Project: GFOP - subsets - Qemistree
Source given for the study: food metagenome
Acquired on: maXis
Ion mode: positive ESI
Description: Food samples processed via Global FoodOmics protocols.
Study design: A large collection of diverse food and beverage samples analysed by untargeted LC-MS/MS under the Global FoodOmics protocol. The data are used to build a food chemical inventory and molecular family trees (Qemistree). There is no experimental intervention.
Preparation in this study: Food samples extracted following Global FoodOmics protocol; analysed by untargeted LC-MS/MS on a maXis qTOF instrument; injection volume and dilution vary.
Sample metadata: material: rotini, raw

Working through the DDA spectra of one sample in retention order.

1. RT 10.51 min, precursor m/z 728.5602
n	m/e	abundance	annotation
1	184.0733	1000
2	587.5402	676	C39H71O3+ (loss of C2H8NO4P)
3	588.5438	296
4	306.2780	83	C20H36NO+
5	97.1007	58	C7H13+
6	589.5481	54
7	185.0785	40
What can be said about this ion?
Composition C41H79NO7P+; not identified further.

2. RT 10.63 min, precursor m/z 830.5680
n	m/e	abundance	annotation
1	830.5659	1000	C46H82NNaO8P+ (precursor)
2	647.5012	756
3	771.4903	709	C43H73NaO8P+ (loss of C3H9N)
4	184.0732	629
5	146.9823	443	C2H5NaO4P+
6	648.5079	415
7	772.4958	326
8	625.5120	144
9	626.5219	120	C35H74NNaO4P+
10	649.5049	113
11	773.4945	100
12	86.0961	60	C5H12N+
13	184.0344	39
14	627.5223	35
15	577.5151	35	C35H70NaO4+
Identity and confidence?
Lipid PC 38:5 (C46H82NO8P, [M+Na]+); chains and positions are not fixed.

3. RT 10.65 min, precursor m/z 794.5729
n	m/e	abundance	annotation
1	184.0733	1000
2	653.5486	430
3	654.5537	188
4	627.5372	79
5	792.5885	65
6	650.5163	63	C42H68NO4+ (loss of C3H13O4P)
7	791.5426	52
8	164.0089	51
9	628.5383	49
10	185.0770	43
What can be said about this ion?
Composition C45H81NO8P+; not identified further.

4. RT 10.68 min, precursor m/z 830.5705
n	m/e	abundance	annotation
1	830.5686	1000	C46H82NNaO8P+ (precursor)
2	647.5026	880
3	771.4952	752	C43H73NaO8P+ (loss of C3H9N)
4	184.0729	539
5	146.9819	479	C2H5NaO4P+
6	648.5043	411
7	772.4963	357
8	625.5253	164
9	626.5233	105	C35H74NNaO4P+
10	773.4995	102
11	649.5071	83
12	515.2610	57
13	828.7051	52
14	86.0936	46
15	647.4151	43
16	650.5161	40
Identity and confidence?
Lipid PC 38:5 (C46H82NO8P, [M+Na]+); chains and positions are not fixed.

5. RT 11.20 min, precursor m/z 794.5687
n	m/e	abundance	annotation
1	653.5506	1000	C43H73O4+ (loss of C2H8NO4P)
2	654.5541	501
3	184.0733	122
4	655.5588	103
5	341.3068	51	C21H41O3+
6	356.2932	51	C24H38NO+
7	650.5175	50
8	792.5809	43
9	748.4969	41
Annotation?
Composition C45H81NO8P+; not identified further. Likely class: Glycerophospholipids.

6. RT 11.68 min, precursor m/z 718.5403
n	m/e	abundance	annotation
1	577.5179	1000	C37H69O4+ (loss of C2H8NO4P)
2	578.5237	530
3	579.5264	113
4	239.2370	75	C16H31O+
5	308.2948	59	C20H38NO+
6	265.2504	46
What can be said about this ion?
Fragments are those of a phosphatidylethanolamine. Mass fits PE 34:1, C39H76NO8P, as [M+H]+.

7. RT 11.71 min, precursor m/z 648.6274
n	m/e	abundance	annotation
1	264.2688	1000	C18H34N+
2	265.2725	204
3	282.2785	182	C18H36NO+
4	630.6132	97
5	252.2688	92	C17H34N+
6	631.6219	40
What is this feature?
Fragments are those of a ceramide. Mass fits Cer 18:1;O2/24:1, C42H81NO3, as [M+H]+. Double-bond positions are not determined.

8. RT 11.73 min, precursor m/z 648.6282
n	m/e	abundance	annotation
1	264.2688	1000	C18H34N+
2	265.2715	201
3	282.2781	194	C18H36NO+
4	630.6183	94	C42H80NO2+ (loss of H2O)
5	252.2697	88	C17H34N+
6	283.2832	48
7	631.6251	41
Identity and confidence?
Lipid: Cer 18:1;O2/24:1 (C42H81NO3, [M+H]+).

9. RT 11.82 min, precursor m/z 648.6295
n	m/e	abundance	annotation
1	264.2686	1000	C18H34N+
2	282.2802	209	C18H36NO+
3	265.2714	182
4	645.5994	153
5	252.2693	123	C17H34N+
6	630.6180	86	C42H80NO2+ (loss of H2O)
7	283.2841	51
8	646.6011	43
9	631.6235	42
Identity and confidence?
Head-group and chain ions give ceramide: Cer 18:1;O2/24:1, C42H81NO3, [M+H]+.

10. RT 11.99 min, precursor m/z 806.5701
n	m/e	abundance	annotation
1	184.0732	1000
2	806.5674	234
3	146.9824	170
4	747.4916	140
5	623.5007	136
6	748.4977	69
7	624.5044	69
8	601.5190	55	C39H69O4+
9	185.0769	46
Best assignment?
Ion C46H81NO8P+, likely [M+H]+ of C46H80NO8P; structure open. Likely class: Glycerophospholipids.

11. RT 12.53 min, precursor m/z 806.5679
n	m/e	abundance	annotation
1	184.0729	1000
2	806.5681	352	C46H81NO8P+ (precursor)
3	146.9815	304
4	747.4971	197	C43H72O8P+ (loss of C3H9N)
5	623.5012	194
6	748.4973	103
7	624.5077	94
8	601.5214	84
9	749.4996	47
10	185.0738	43
Identity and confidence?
Ion C46H81NO8P+, likely [M+H]+ of C46H80NO8P; structure open.

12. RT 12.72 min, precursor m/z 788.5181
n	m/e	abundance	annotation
1	788.5175	1000	C45H75NO8P+ (precursor)
2	184.0728	655
3	185.0789	93
4	504.2496	52	C27H39NO6P+
5	786.5986	52
6	785.5859	49
7	167.9810	46
8	785.5024	44
9	649.5093	44
10	439.2197	42
11	325.2122	37	C15H34O5P+
12	185.9933	34
13	482.2744	29
14	747.4944	28	C43H72O8P+ (loss of C2H3N)
Which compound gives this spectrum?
Level 4: C45H75NO8P+.

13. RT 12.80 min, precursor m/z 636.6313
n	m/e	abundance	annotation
1	264.2686	1000	C18H34N+
2	282.2778	218	C18H36NO+
3	265.2719	208
4	252.2713	140
5	618.6142	69
6	283.2863	54
7	619.6317	54
8	354.3731	43	C23H48NO+
What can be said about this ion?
Lipid: Cer 18:1;O2/23:0 (C41H81NO3, [M+H]+).
